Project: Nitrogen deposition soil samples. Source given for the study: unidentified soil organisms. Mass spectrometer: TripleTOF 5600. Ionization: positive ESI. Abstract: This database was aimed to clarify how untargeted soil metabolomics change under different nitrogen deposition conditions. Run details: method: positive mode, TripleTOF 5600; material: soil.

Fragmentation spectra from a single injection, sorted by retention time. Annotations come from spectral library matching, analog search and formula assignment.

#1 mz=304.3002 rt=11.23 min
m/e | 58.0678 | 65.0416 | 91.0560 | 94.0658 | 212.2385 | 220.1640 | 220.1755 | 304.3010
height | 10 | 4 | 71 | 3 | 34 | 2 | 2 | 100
label | - | - | C7H7+ | C6H8N+ | C14H30N+ loss of C7H8 | - | - | precursor
-> [M]+ of C21H38N: Benzododecinium, CCCCCCCCCCCC[N+](C)(C)Cc1ccccc1, or an isomer much like it. Class: Benzene and substituted derivatives. (p = 0.95).
Candidates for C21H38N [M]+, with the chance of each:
- Benzododecinium, CCCCCCCCCCCC[N+](C)(C)Cc1ccccc1, p=0.48
- something else, p=0.52

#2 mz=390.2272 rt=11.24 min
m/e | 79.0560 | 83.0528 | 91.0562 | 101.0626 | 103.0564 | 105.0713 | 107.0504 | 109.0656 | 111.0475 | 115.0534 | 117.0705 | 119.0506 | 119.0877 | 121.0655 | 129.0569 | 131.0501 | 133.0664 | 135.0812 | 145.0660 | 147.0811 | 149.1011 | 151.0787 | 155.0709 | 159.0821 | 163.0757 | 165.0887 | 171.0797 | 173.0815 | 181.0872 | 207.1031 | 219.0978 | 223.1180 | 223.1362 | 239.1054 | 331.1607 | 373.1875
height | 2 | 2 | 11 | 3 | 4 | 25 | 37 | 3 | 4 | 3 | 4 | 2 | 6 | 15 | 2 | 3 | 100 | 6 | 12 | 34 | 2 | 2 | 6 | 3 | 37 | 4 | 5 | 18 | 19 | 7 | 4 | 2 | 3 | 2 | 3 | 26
label | - | - | - | - | - | C8H9+ | C7H7O+ | - | - | - | C9H9+ | - | - | C8H9O+ | - | - | C9H9O+ | C9H11O+ | C10H9O+ | C10H11O+ | - | - | C8H11O3+ | - | C10H11O2+ | - | C12H11O+ | C8H13O4+ | C10H13O3+ | C12H15O3+ loss of C10H17NO2 | - | - | - | - | - | -
-> Ion formula C22H32NO5+; adduct and structure open. (p = 0.99)

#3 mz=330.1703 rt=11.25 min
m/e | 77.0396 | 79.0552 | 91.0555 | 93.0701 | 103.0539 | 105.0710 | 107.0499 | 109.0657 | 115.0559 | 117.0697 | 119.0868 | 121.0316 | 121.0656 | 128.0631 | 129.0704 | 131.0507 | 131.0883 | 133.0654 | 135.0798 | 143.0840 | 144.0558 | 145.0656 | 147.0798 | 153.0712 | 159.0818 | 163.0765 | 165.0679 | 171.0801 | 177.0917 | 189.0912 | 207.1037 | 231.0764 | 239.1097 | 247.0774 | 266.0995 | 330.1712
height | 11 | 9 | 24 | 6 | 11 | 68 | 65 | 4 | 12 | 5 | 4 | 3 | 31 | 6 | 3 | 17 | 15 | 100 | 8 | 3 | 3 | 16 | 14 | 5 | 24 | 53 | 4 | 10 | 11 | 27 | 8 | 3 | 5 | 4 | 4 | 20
label | C6H5+ | C6H7+ | C7H7+ | C7H9+ | C8H7+ | - | C7H7O+ | - | C9H7+ | C9H9+ | C9H11+ | - | C8H9O+ | - | C10H9+ | - | - | C9H9O+ loss of C10H15NO3 | - | - | - | C10H9O+ loss of C9H15NO3 | C10H11O+ loss of C9H13NO3 | - | C11H11O+ loss of C8H13NO3 | C10H11O2+ loss of C9H13NO2 | - | C12H11O+ loss of C7H13NO3 | - | C12H13O2+ loss of C7H11NO2 | - | - | - | - | - | precursor
-> Formula C19H20O4, ion [M+NH4]+. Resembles 2,2`-{Methylenebis[(4,1-phenylene)oxymethylene]}bis(oxirane) (c1cc(OCC2CO2)ccc1Cc1ccc(OCC2CO2)cc1) but not peak for peak; possibly an isomer.

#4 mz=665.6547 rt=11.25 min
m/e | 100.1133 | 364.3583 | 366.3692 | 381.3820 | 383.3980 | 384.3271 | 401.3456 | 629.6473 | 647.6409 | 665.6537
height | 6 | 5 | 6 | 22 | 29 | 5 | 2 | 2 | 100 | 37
label | C6H14N+ | C24H46NO+ | - | C24H49N2O+ | C24H51N2O+ | - | - | - | C42H83N2O2+ loss of H2O | precursor
-> C42H85N2O3+; most likely C42H84N2O3 as [M+H]+. No structure assigned. Class: Fatty Acyls. (p = 1.00).
Candidates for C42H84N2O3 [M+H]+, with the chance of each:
- CCCCCCCCCCCCCCCCCC(=O)NCCCCCCNC(=O)CCCCCCCCCCC(O)CCCCCC (in silico), p=0.16
- CCCCCCCCCCCCCCCCCC(=O)NCCCCCCNC(=O)CC(O)CCCCCCCCCCCCCCC (in silico), p=0.04
- something else, p=0.80

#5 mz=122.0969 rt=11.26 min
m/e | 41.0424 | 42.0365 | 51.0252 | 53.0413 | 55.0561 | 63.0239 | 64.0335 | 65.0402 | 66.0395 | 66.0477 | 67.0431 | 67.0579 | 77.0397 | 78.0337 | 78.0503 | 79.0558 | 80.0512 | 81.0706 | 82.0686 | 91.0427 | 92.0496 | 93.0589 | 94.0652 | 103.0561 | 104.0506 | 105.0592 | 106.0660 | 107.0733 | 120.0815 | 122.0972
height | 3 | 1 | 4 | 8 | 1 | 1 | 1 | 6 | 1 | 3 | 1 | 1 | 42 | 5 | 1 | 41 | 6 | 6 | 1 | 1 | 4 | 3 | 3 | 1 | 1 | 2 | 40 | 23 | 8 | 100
label | - | - | - | - | - | - | - | C5H5+ loss of C3H7N | - | - | - | - | C6H5+ loss of C2H7N | C5H4N+ loss of C3H8 | - | C6H7+ loss of C2H5N | C5H6N+ loss of C3H6 | C6H9+ loss of C2H3N | - | - | C6H6N+ loss of C2H6 | - | C6H8N+ loss of C2H4 | - | - | - | C7H8N+ loss of CH4 | - | - | precursor
-> C8H12N+; most likely C8H11N as [M+H]+. No structure assigned. Class: Pyridines and derivatives. (p = 0.99).
Candidates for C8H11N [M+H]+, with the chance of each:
- 2,4,6-Trimethylpyridine, Cc1cc(C)nc(C)c1, p=0.28
- 2,3,6-trimethylpyridine, Cc1ccc(C)c(C)n1, p=0.06
- 2,3,5-Trimethylpyridine, Cc1cnc(C)c(C)c1, p=0.04
- something else, p=0.62

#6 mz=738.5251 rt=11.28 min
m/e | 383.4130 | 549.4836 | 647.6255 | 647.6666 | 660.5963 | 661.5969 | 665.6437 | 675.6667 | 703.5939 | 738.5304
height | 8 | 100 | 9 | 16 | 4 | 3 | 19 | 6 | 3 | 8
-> phosphatidylglycerol (or its isomer BMP); PG 32:1; C38H73O10P; [M+NH4]+. Only the total of carbons and double bonds is known.

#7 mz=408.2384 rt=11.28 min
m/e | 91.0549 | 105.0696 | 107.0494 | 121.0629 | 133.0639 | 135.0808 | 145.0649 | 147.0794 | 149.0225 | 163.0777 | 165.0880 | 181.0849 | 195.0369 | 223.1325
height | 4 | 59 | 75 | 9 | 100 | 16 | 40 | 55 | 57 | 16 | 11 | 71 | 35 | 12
label | - | C8H9+ | C7H7O+ | - | C9H9O+ | C9H11O+ | C10H9O+ | C10H11O+ | C8H5O3+ | - | - | C10H13O3+ | - | C13H19O3+ loss of C9H15NO3
-> C22H34NO6+; most likely C22H30O6 as [M+NH4]+. No structure assigned. (p = 0.98)

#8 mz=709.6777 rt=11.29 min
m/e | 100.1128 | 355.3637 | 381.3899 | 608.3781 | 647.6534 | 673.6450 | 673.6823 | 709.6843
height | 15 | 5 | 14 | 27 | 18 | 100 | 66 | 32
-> Unknown.
